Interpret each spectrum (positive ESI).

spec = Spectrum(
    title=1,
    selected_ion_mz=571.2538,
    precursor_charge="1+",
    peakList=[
    (95.0496, 18, "C6H7O+"),
    (105.0339, 100, "C7H5O+"),
    (105.0702, 21, "C8H9+"),
    (133.0651, 19, "C9H9O+"),
    (155.0857, 18, "C12H11+"),
    (169.1012, 26, "C13H13+"),
    (181.1012, 22, "C14H13+"),
    (183.1171, 16, "C14H15+"),
    (195.1168, 17, "C15H15+"),
    (197.1323, 21, "C15H17+"),
    (199.1120, 19, "C14H15O+"),
    (207.1163, 22, "C16H15+"),
    (225.1272, 19, "C16H17O+"),
    (253.1220, 23, "C17H17O2+"),
    (265.1593, 15, "C19H21O+"),
    (283.1700, 18, "C19H23O2+"),
    (293.1535, 21, "C20H21O2+"),
    (311.1643, 28, "C20H23O3+")
]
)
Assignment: Ion formula C31H39O10+; adduct and structure open. Confidence 1.00. Energy setting: 27.5.

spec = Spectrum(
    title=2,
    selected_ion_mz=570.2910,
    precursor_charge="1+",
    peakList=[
    (91.0544, 25, "C7H7+"),
    (105.0702, 27, "C8H9+"),
    (107.0496, 86, "C7H7O+"),
    (107.0857, 23, "C8H11+"),
    (111.0442, 41, "C6H7O2+"),
    (121.1014, 26, "C9H13+"),
    (133.1016, 39, "C10H13+"),
    (135.0803, 23, "C9H11O+"),
    (149.0962, 28, "C10H13O+"),
    (180.1018, 23, "C10H14NO2+"),
    (197.1328, 23, "C15H17+"),
    (295.1691, 27, "C20H23O2+"),
    (313.1792, 100, "C20H25O3+"),
    (331.1899, 70, "C20H27O4+"),
    (355.1891, 25),
    (373.2022, 35, "C22H29O5+ (C6H15NO6 lost)"),
    (433.2212, 39, "C24H33O7+ (C4H11NO4 lost)"),
    (451.2303, 26)
]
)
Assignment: Ion formula C28H44NO11+; adduct and structure open. Confidence 1.00. Energy setting: 27.5.

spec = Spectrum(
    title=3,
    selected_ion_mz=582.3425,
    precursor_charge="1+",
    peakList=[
    (105.0703, 7, "C8H9+"),
    (107.0495, 100, "C7H7O+"),
    (107.0863, 5, "C8H11+"),
    (119.0862, 5, "C9H11+"),
    (120.0810, 24, "C8H10N+"),
    (149.0600, 23, "C9H9O2+"),
    (157.1009, 3),
    (180.1019, 80, "C10H14NO2+"),
    (195.1171, 7, "C15H15+"),
    (197.1329, 7, "C15H17+"),
    (209.1329, 5, "C16H17+"),
    (237.1635, 27, "C18H21+"),
    (251.1800, 6, "C19H23+"),
    (269.1899, 4, "C19H25O+"),
    (311.1996, 15),
    (343.2271, 12, "C22H31O3+"),
    (522.3232, 14, "C32H44NO5+ (C2H4O2 lost)"),
    (582.3439, 13, "C34H48NO7+ (precursor)")
]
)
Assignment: Likely formula C34H47NO7 ([M+H]+, ion C34H48NO7+). Confidence 0.94. Energy setting: 27.5.
Chance of each structure for C34H47NO7 [M+H]+: C=C1C(OC(=O)CC(NC)c2ccccc2)CCC2(C)C1CC1CC(OC(C)=O)C(C)=C(C(OC(C)=O)C2O)C1(C)C (in silico) (0.14); none of these (0.86)

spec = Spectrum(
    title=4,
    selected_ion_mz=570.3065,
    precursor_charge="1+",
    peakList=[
    (91.0548, 87, "C7H7+"),
    (93.0706, 5, "C7H9+"),
    (105.0701, 3),
    (107.0859, 3),
    (119.0494, 13, "C8H7O+"),
    (119.0857, 6, "C9H11+"),
    (120.0810, 39, "C8H10N+"),
    (121.1013, 3),
    (131.0856, 3),
    (133.1012, 6, "C10H13+"),
    (157.1013, 4),
    (169.1012, 4),
    (196.0969, 100, "C10H14NO3+"),
    (297.1852, 5, "C20H25O2+"),
    (510.2841, 10, "C30H40NO6+ (C2H4O2 lost)"),
    (570.3065, 32, "C32H44NO8+ (precursor)")
]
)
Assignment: Likely formula C32H43NO8 ([M+H]+, ion C32H44NO8+). Confidence 0.93. Energy setting: 27.5.

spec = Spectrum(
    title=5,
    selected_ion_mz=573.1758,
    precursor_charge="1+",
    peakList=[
    (95.0497, 15, "C6H7O+"),
    (107.0495, 75, "C7H7O+"),
    (119.0494, 62, "C8H7O+"),
    (123.0443, 38, "C7H7O2+"),
    (137.0597, 11, "C8H9O2+"),
    (147.0441, 31, "C9H7O2+"),
    (153.0543, 15, "C8H9O3+"),
    (163.0388, 18, "C9H7O3+"),
    (165.0546, 33, "C9H9O3+"),
    (217.0863, 16, "C13H13O3+"),
    (229.0852, 14, "C14H13O3+"),
    (245.0807, 100, "C14H13O4+"),
    (257.0807, 16, "C15H13O4+"),
    (269.0804, 12, "C16H13O4+"),
    (287.0915, 44, "C16H15O5+"),
    (391.1172, 49, "C23H19O6+ (C9H10O4 lost)"),
    (437.1231, 32, "C24H21O8+ (C8H8O2 lost)"),
    (573.1760, 15, "C32H29O10+ (precursor)")
]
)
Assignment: Likely formula C32H28O10 ([M+H]+, ion C32H29O10+). Confidence 0.83. Energy setting: 27.5.

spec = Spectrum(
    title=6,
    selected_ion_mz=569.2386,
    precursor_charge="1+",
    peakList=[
    (79.0548, 11, "C6H7+"),
    (93.0702, 12, "C7H9+"),
    (95.0496, 15, "C6H7O+"),
    (105.0340, 100, "C7H5O+"),
    (105.0704, 22, "C8H9+"),
    (107.0859, 10, "C8H11+"),
    (119.0856, 11, "C9H11+"),
    (121.0649, 14, "C8H9O+"),
    (133.0650, 17, "C9H9O+"),
    (147.0805, 15, "C10H11O+"),
    (149.0961, 12, "C10H13O+"),
    (263.1425, 10, "C19H19O+"),
    (281.1537, 12, "C19H21O2+"),
    (309.1489, 14, "C20H21O3+"),
    (327.1590, 25, "C20H23O4+"),
    (345.1688, 10),
    (387.1787, 11),
    (569.2355, 18, "C31H37O10+ (precursor)")
]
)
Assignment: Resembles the [M+H]+ spectrum of Baccatin III (CC(=O)OC1=C2C(C)C(O)CC(O)(C(OC(=O)c3ccccc3)C3C4(OC(C)=O)COC4CC(O)C3(C)C1=O)C2(C)C, m/z 587.2487); the precursor differs by -H2O. Ion formula C31H37O10+. Reads as water lost: an anhydro form, or an in-source dehydration ion of the same compound. The formula is firmer than the structure. Energy setting: 27.5.

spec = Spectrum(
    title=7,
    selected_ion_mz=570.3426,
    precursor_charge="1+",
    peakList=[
    (79.0549, 6, "C6H7+"),
    (91.0548, 13, "C7H7+"),
    (105.0702, 7, "C8H9+"),
    (107.0496, 72, "C7H7O+"),
    (107.0858, 5, "C8H11+"),
    (109.0651, 6, "C7H9O+"),
    (119.0856, 5, "C9H11+"),
    (121.1013, 5, "C9H13+"),
    (134.0960, 7, "C9H12N+"),
    (149.0597, 18, "C9H9O2+"),
    (194.1176, 100, "C11H16NO2+"),
    (196.0964, 5, "C10H14NO3+"),
    (210.1120, 9, "C11H16NO3+"),
    (273.1843, 5, "C18H25O2+"),
    (570.3456, 54, "C33H48NO7+ (precursor)")
]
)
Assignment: Ion formula C33H48NO7+; adduct and structure open. Class: Prenol lipids. Confidence 1.00. Energy setting: 27.5.

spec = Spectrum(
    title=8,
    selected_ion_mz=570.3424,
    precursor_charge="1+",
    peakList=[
    (91.0548, 66, "C7H7+"),
    (93.0703, 4, "C7H9+"),
    (103.0547, 4),
    (107.0496, 11, "C7H7O+"),
    (107.0859, 6, "C8H11+"),
    (109.1018, 3),
    (119.0492, 13, "C8H7O+"),
    (119.0858, 6, "C9H11+"),
    (121.1014, 4, "C9H13+"),
    (133.1014, 4, "C10H13+"),
    (134.0962, 13, "C9H12N+"),
    (135.1169, 4, "C10H15+"),
    (157.1012, 4, "C12H13+"),
    (194.1178, 12, "C11H16NO2+"),
    (210.1124, 100, "C11H16NO3+"),
    (570.3428, 16, "C33H48NO7+ (precursor)")
]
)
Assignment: Ion formula C33H48NO7+; adduct and structure open. Confidence 0.98. Energy setting: 27.5.

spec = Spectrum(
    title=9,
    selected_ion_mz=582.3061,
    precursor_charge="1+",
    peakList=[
    (72.0451, 10, "C3H6NO+"),
    (91.0548, 42, "C7H7+"),
    (93.0704, 11, "C7H9+"),
    (95.0860, 5, "C7H11+"),
    (105.0702, 7, "C8H9+"),
    (107.0860, 6, "C8H11+"),
    (119.0492, 16, "C8H7O+"),
    (119.0855, 12, "C9H11+"),
    (121.1013, 11, "C9H13+"),
    (131.0857, 6, "C10H11+"),
    (134.0965, 65, "C9H12N+"),
    (137.0962, 11, "C9H13O+"),
    (148.1118, 10, "C10H14N+"),
    (164.1071, 36, "C10H14NO+"),
    (183.1167, 13, "C14H15+"),
    (192.1019, 6, "C11H14NO2+"),
    (210.1124, 48, "C11H16NO3+"),
    (582.3062, 100, "C33H44NO8+ (precursor)")
]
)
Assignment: Likely formula C33H43NO8 ([M+H]+, ion C33H44NO8+). Confidence 0.92. Energy setting: 27.5.

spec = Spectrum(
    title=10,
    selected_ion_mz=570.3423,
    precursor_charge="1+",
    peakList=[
    (79.0547, 6, "C6H7+"),
    (81.0705, 4),
    (91.0550, 7, "C7H7+"),
    (93.0702, 4, "C7H9+"),
    (95.0858, 4),
    (105.0703, 5, "C8H9+"),
    (107.0495, 81, "C7H7O+"),
    (107.0858, 5, "C8H11+"),
    (119.0858, 5, "C9H11+"),
    (123.0804, 7, "C8H11O+"),
    (133.1011, 4, "C10H13+"),
    (149.0599, 18, "C9H9O2+"),
    (194.1175, 100, "C11H16NO2+"),
    (570.3431, 34, "C33H48NO7+ (precursor)")
]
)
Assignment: Ion formula C33H48NO7+; adduct and structure open. Confidence 1.00. Energy setting: 27.5.

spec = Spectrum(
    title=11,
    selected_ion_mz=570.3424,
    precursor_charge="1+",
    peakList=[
    (91.0548, 64, "C7H7+"),
    (105.0702, 5, "C8H9+"),
    (107.0495, 9, "C7H7O+"),
    (107.0859, 6, "C8H11+"),
    (119.0494, 11, "C8H7O+"),
    (119.0857, 7, "C9H11+"),
    (134.0964, 13, "C9H12N+"),
    (194.1183, 10, "C11H16NO2+"),
    (210.1124, 100, "C11H16NO3+"),
    (570.3431, 18, "C33H48NO7+ (precursor)")
]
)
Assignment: Ion formula C33H48NO7+; adduct and structure open. Confidence 0.98. Energy setting: 27.5.

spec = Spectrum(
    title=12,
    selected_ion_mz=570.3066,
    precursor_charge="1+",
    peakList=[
    (91.0548, 100, "C7H7+"),
    (105.0703, 4),
    (119.0494, 17, "C8H7O+"),
    (119.0858, 7, "C9H11+"),
    (120.0810, 43, "C8H10N+"),
    (135.1169, 3),
    (196.0969, 82, "C10H14NO3+"),
    (510.2852, 4),
    (570.3062, 68, "C32H44NO8+ (precursor)")
]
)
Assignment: Likely formula C32H43NO8 ([M+H]+, ion C32H44NO8+). Confidence 0.93. Energy setting: 27.5.

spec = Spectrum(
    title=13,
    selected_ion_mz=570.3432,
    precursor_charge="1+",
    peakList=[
    (91.0548, 65, "C7H7+"),
    (105.0338, 5, "C7H5O+"),
    (105.0702, 6, "C8H9+"),
    (107.0494, 11, "C7H7O+"),
    (107.0860, 7, "C8H11+"),
    (119.0493, 12, "C8H7O+"),
    (119.0857, 5, "C9H11+"),
    (133.1015, 7, "C10H13+"),
    (134.0965, 14, "C9H12N+"),
    (147.1169, 3),
    (194.1176, 19, "C11H16NO2+"),
    (210.1125, 100, "C11H16NO3+"),
    (570.3401, 20, "C33H48NO7+ (precursor)")
]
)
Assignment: Ion formula C33H48NO7+; adduct and structure open. Confidence 0.98. Energy setting: 27.5.

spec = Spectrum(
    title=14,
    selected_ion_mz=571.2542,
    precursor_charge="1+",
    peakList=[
    (105.0340, 100, "C7H5O+"),
    (105.0703, 24, "C8H9+"),
    (119.0856, 18, "C9H11+"),
    (121.0650, 24, "C8H9O+"),
    (121.1015, 32, "C9H13+"),
    (133.0651, 19, "C9H9O+"),
    (133.1012, 25, "C10H13+"),
    (135.0805, 16, "C9H11O+"),
    (145.1012, 18, "C11H13+"),
    (149.0597, 17, "C9H9O2+"),
    (161.0961, 20, "C11H13O+"),
    (195.1169, 16, "C15H15+"),
    (239.1436, 17, "C17H19O+"),
    (265.1586, 20, "C19H21O+"),
    (293.1540, 38, "C20H21O2+"),
    (311.1642, 62, "C20H23O3+"),
    (371.1865, 20, "C22H27O5+"),
    (449.2134, 31)
]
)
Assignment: Ion formula C31H39O10+; adduct and structure open. Confidence 1.00. Energy setting: 27.5.

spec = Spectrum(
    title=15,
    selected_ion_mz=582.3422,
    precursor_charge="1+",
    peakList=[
    (79.0549, 8, "C6H7+"),
    (107.0495, 100, "C7H7O+"),
    (120.0810, 11, "C8H10N+"),
    (149.0595, 22, "C9H9O2+"),
    (180.1018, 91, "C10H14NO2+"),
    (564.3313, 4, "C34H46NO6+ (H2O lost)"),
    (582.3409, 13, "C34H48NO7+ (precursor)")
]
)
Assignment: Ion formula C34H48NO7+; adduct and structure open. Confidence 1.00. Energy setting: 27.5.

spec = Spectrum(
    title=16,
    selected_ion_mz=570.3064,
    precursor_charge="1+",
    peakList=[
    (91.0548, 86, "C7H7+"),
    (93.0705, 3),
    (95.0859, 3),
    (105.0704, 5, "C8H9+"),
    (107.0858, 3),
    (119.0494, 12, "C8H7O+"),
    (119.0858, 5, "C9H11+"),
    (120.0810, 41, "C8H10N+"),
    (131.0856, 4),
    (133.1017, 4, "C10H13+"),
    (145.1011, 3),
    (196.0969, 100, "C10H14NO3+"),
    (297.1844, 6, "C20H25O2+"),
    (510.2849, 10, "C30H40NO6+ (C2H4O2 lost)"),
    (570.3054, 35, "C32H44NO8+ (precursor)")
]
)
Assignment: Likely formula C32H43NO8 ([M+H]+, ion C32H44NO8+). Class: Prenol lipids. Confidence 0.93. Energy setting: 27.5.

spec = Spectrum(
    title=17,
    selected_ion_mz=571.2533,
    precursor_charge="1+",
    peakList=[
    (105.0339, 100, "C7H5O+"),
    (105.0701, 16, "C8H9+"),
    (107.0493, 22, "C7H7O+"),
    (121.0649, 12, "C8H9O+"),
    (143.0856, 13, "C11H11+"),
    (161.0960, 20, "C11H13O+"),
    (173.0962, 17, "C12H13O+"),
    (194.1172, 15),
    (195.1188, 17),
    (199.1118, 22, "C14H15O+"),
    (207.1172, 12, "C16H15+"),
    (225.1274, 19, "C16H17O+"),
    (227.1070, 21, "C15H15O2+"),
    (265.1588, 13, "C19H21O+"),
    (271.1323, 30, "C17H19O3+"),
    (293.1539, 13, "C20H21O2+"),
    (311.1649, 28, "C20H23O3+"),
    (329.1743, 17, "C20H25O4+")
]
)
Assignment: Ion formula C31H39O10+; adduct and structure open. Confidence 1.00. Energy setting: 27.5.

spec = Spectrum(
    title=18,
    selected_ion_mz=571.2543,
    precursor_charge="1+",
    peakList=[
    (95.0497, 15, "C6H7O+"),
    (105.0339, 100, "C7H5O+"),
    (105.0702, 24, "C8H9+"),
    (119.0856, 11, "C9H11+"),
    (123.0808, 12, "C8H11O+"),
    (137.0594, 9, "C8H9O2+"),
    (145.1009, 10, "C11H13+"),
    (151.1119, 11, "C10H15O+"),
    (157.1009, 10, "C12H13+"),
    (161.0959, 11, "C11H13O+"),
    (179.1063, 10, "C11H15O2+"),
    (265.1584, 10, "C19H21O+"),
    (293.1532, 15, "C20H21O2+"),
    (311.1634, 23),
    (329.1734, 15),
    (347.1861, 16, "C20H27O5+"),
    (371.1869, 11),
    (389.1958, 20, "C22H29O6+ (C9H10O4 lost)")
]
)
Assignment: Ion formula C31H39O10+; adduct and structure open. Confidence 1.00. Energy setting: 27.5.

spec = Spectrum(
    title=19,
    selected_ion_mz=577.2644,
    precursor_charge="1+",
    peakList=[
    (83.0499, 38, "C5H7O+"),
    (105.0704, 20, "C8H9+"),
    (111.0445, 26, "C6H7O2+"),
    (119.0857, 24, "C9H11+"),
    (135.0441, 20, "C8H7O2+"),
    (137.0963, 27, "C9H13O+"),
    (149.0961, 30, "C10H13O+"),
    (193.1017, 22, "C15H13+"),
    (199.1122, 22, "C14H15O+"),
    (205.1226, 33, "C13H17O2+"),
    (217.1221, 35, "C14H17O2+"),
    (267.1743, 26, "C19H23O+"),
    (277.1582, 28, "C20H21O+"),
    (295.1692, 100, "C20H23O2+"),
    (313.1794, 94, "C20H25O3+"),
    (355.1913, 90, "C22H27O4+"),
    (373.2010, 62, "C22H29O5+"),
    (415.2103, 64)
]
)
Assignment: Ion formula C30H41O11+; adduct and structure open. Confidence 0.96. Energy setting: 27.5.

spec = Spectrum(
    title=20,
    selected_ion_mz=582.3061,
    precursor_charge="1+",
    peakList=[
    (81.0705, 8, "C6H9+"),
    (91.0548, 51, "C7H7+"),
    (93.0704, 11, "C7H9+"),
    (105.0704, 21, "C8H9+"),
    (107.0858, 9, "C8H11+"),
    (119.0494, 12, "C8H7O+"),
    (119.0857, 13, "C9H11+"),
    (121.1013, 14, "C9H13+"),
    (123.1171, 16, "C9H15+"),
    (133.1008, 10, "C10H13+"),
    (134.0965, 44, "C9H12N+"),
    (135.0806, 9, "C9H11O+"),
    (151.1118, 13, "C10H15O+"),
    (157.1014, 7, "C12H13+"),
    (164.1063, 7, "C10H14NO+"),
    (183.1167, 10, "C14H15+"),
    (210.1123, 65, "C11H16NO3+"),
    (582.3058, 100, "C33H44NO8+ (precursor)")
]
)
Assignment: Ion formula C33H44NO8+; adduct and structure open. Confidence 0.99. Energy setting: 27.5.

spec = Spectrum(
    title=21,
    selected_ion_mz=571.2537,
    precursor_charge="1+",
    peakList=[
    (95.0497, 14, "C6H7O+"),
    (105.0339, 100, "C7H5O+"),
    (105.0703, 10, "C8H9+"),
    (143.0856, 11, "C11H11+"),
    (169.1015, 11, "C13H13+"),
    (171.1170, 9, "C13H15+"),
    (195.1178, 11, "C15H15+"),
    (211.1126, 9, "C15H15O+"),
    (213.1277, 9, "C15H17O+"),
    (223.1120, 10, "C16H15O+"),
    (283.1691, 10, "C19H23O2+"),
    (287.1643, 77, "C18H23O3+"),
    (293.1538, 11, "C20H21O2+"),
    (311.1639, 34, "C20H23O3+"),
    (329.1777, 16),
    (371.1868, 9),
    (389.1965, 35, "C22H29O6+ (C9H10O4 lost)"),
    (571.2569, 23, "C31H39O10+ (precursor)")
]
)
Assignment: Ion formula C31H39O10+; adduct and structure open. Class: Prenol lipids. Confidence 1.00. Energy setting: 27.5.

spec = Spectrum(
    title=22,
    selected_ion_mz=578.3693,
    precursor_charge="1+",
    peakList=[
    (91.0548, 13, "C7H7+"),
    (93.0703, 14, "C7H9+"),
    (95.0864, 23, "C7H11+"),
    (107.0862, 10, "C8H11+"),
    (119.0858, 54, "C9H11+"),
    (133.1013, 100, "C10H13+"),
    (135.0809, 16, "C9H11O+"),
    (145.1013, 98, "C11H13+"),
    (147.1168, 18, "C11H15+"),
    (159.1169, 21, "C12H15+"),
    (161.0967, 20, "C11H13O+"),
    (171.1171, 21, "C13H15+"),
    (183.1161, 11, "C14H15+"),
    (197.1334, 10, "C15H17+"),
    (209.1329, 37, "C16H17+"),
    (223.1477, 12, "C17H19+"),
    (265.1952, 85, "C20H25+"),
    (552.7961, 11)
]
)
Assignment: Likely formula C32H48O8 ([M+NH4]+, ion C32H52NO8+). Confidence 0.97. Energy setting: 27.5.
Chance of each structure for C32H48O8 [M+NH4]+: C=C1C(OC(C)=O)CCC2(C)CC(OC(C)=O)C3=C(C)CC(OC(=O)C(C)CCC)C(C(OC(C)=O)C12)C3(C)C (in silico) (0.08); C=C1C(OC(=O)CC)CCC2(C)CC(OC(C)=O)C3=C(C)CC(OC(=O)C(C)CC)C(C(OC(C)=O)C12)C3(C)C (in silico) (0.04); none of these (0.88)

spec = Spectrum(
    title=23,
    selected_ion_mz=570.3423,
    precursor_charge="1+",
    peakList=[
    (79.0548, 4, "C6H7+"),
    (95.0861, 6, "C7H11+"),
    (105.0704, 3),
    (107.0496, 72, "C7H7O+"),
    (107.0861, 5, "C8H11+"),
    (119.0856, 4),
    (123.0803, 5, "C8H11O+"),
    (149.0597, 18, "C9H9O2+"),
    (194.1176, 100, "C11H16NO2+"),
    (570.3427, 39, "C33H48NO7+ (precursor)")
]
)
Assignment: Ion formula C33H48NO7+; adduct and structure open. Confidence 1.00. Energy setting: 27.5.

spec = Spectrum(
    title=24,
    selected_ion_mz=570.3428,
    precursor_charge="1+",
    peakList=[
    (79.0548, 6, "C6H7+"),
    (107.0495, 100, "C7H7O+"),
    (134.0965, 10, "C9H12N+"),
    (149.0597, 27, "C9H9O2+"),
    (180.1019, 4),
    (194.1176, 99, "C11H16NO2+"),
    (434.2690, 36, "C28H36NO3+ (C5H12O4 lost)"),
    (452.2815, 10),
    (510.3217, 23, "C31H44NO5+ (C2H4O2 lost)"),
    (570.3474, 8, "C33H48NO7+ (precursor)")
]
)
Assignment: Likely formula C33H47NO7 ([M+H]+, ion C33H48NO7+). Class: Prenol lipids. Confidence 0.94. Energy setting: 27.5.

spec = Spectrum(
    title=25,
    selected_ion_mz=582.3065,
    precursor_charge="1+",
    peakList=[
    (81.0706, 8, "C6H9+"),
    (91.0548, 63, "C7H7+"),
    (93.0704, 9, "C7H9+"),
    (95.0858, 6, "C7H11+"),
    (105.0702, 7, "C8H9+"),
    (107.0858, 7, "C8H11+"),
    (117.0702, 15, "C9H9+"),
    (119.0494, 14, "C8H7O+"),
    (119.0859, 17, "C9H11+"),
    (121.1012, 6, "C9H13+"),
    (123.1170, 16, "C9H15+"),
    (133.1012, 11, "C10H13+"),
    (134.0965, 20, "C9H12N+"),
    (135.0804, 27, "C9H11O+"),
    (136.0839, 7),
    (151.1118, 18, "C10H15O+"),
    (210.1125, 100, "C11H16NO3+"),
    (582.3056, 35, "C33H44NO8+ (precursor)")
]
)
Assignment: Ion formula C33H44NO8+; adduct and structure open. Confidence 0.99. Energy setting: 27.5.

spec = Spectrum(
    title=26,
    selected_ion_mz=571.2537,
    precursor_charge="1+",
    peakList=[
    (93.0703, 13, "C7H9+"),
    (95.0495, 15, "C6H7O+"),
    (105.0339, 100, "C7H5O+"),
    (105.0704, 21, "C8H9+"),
    (159.0807, 14, "C11H11O+"),
    (161.0959, 27, "C11H13O+"),
    (181.1014, 14, "C14H13+"),
    (183.1156, 14),
    (195.1163, 17, "C15H15+"),
    (199.1118, 21, "C14H15O+"),
    (225.1273, 15, "C16H17O+"),
    (265.1578, 19),
    (271.1327, 22, "C17H19O3+"),
    (283.1699, 13, "C19H23O2+"),
    (293.1534, 25, "C20H21O2+"),
    (311.1633, 47),
    (329.1743, 22, "C20H25O4+"),
    (371.1846, 18, "C22H27O5+")
]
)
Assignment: Ion formula C31H39O10+; adduct and structure open. Confidence 1.00. Energy setting: 27.5.

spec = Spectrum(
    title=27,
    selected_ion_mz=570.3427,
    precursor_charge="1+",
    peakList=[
    (91.0548, 65, "C7H7+"),
    (103.0546, 3),
    (105.0704, 3),
    (107.0496, 10, "C7H7O+"),
    (107.0860, 6, "C8H11+"),
    (109.1014, 3),
    (119.0494, 13, "C8H7O+"),
    (119.0857, 5, "C9H11+"),
    (131.0494, 8, "C9H7O+"),
    (133.1011, 4),
    (134.0965, 14, "C9H12N+"),
    (135.1168, 4),
    (137.0598, 7, "C8H9O2+"),
    (147.1168, 4),
    (163.0754, 7, "C10H11O2+"),
    (194.1178, 12, "C11H16NO2+"),
    (210.1124, 100, "C11H16NO3+"),
    (570.3419, 19, "C33H48NO7+ (precursor)")
]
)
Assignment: Ion formula C33H48NO7+; adduct and structure open. Confidence 0.98. Energy setting: 27.5.

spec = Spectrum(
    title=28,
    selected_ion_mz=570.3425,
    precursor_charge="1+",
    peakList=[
    (91.0547, 69, "C7H7+"),
    (107.0497, 7, "C7H7O+"),
    (107.0860, 5, "C8H11+"),
    (119.0494, 11, "C8H7O+"),
    (119.0856, 7, "C9H11+"),
    (133.1010, 4, "C10H13+"),
    (134.0965, 14, "C9H12N+"),
    (135.1168, 5, "C10H15+"),
    (194.1173, 5, "C11H16NO2+"),
    (210.1123, 100, "C11H16NO3+"),
    (570.3428, 18, "C33H48NO7+ (precursor)")
]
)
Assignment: Ion formula C33H48NO7+; adduct and structure open. Confidence 0.98. Energy setting: 27.5.

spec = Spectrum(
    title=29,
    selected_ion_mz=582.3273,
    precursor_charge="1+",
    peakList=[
    (133.1014, 15, "C10H13+"),
    (135.0806, 45, "C9H11O+"),
    (145.0649, 47, "C10H9O+"),
    (147.0807, 18, "C10H11O+"),
    (163.0753, 100, "C10H11O2+"),
    (171.1169, 15, "C13H15+"),
    (183.1169, 19, "C14H15+"),
    (207.1162, 14, "C16H15+"),
    (225.1279, 14, "C16H17O+"),
    (239.1793, 34, "C18H23+"),
    (249.1633, 19, "C19H21+"),
    (267.1743, 72, "C19H23O+"),
    (285.1852, 33, "C19H25O2+"),
    (323.1490, 34, "C17H23O6+"),
    (327.1957, 71, "C21H27O3+"),
    (345.2064, 21, "C21H29O4+"),
    (387.2173, 18, "C23H31O5+ (C7H17NO5 lost)"),
    (565.3008, 14, "C30H45O10+ (NH3 lost)")
]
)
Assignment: Tentative composition C30H48NO10+. Confidence 0.70. Energy setting: 27.5.

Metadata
Study organism: Taxus wallichiana var. chinensis
MS platform: Q Exactive
Project: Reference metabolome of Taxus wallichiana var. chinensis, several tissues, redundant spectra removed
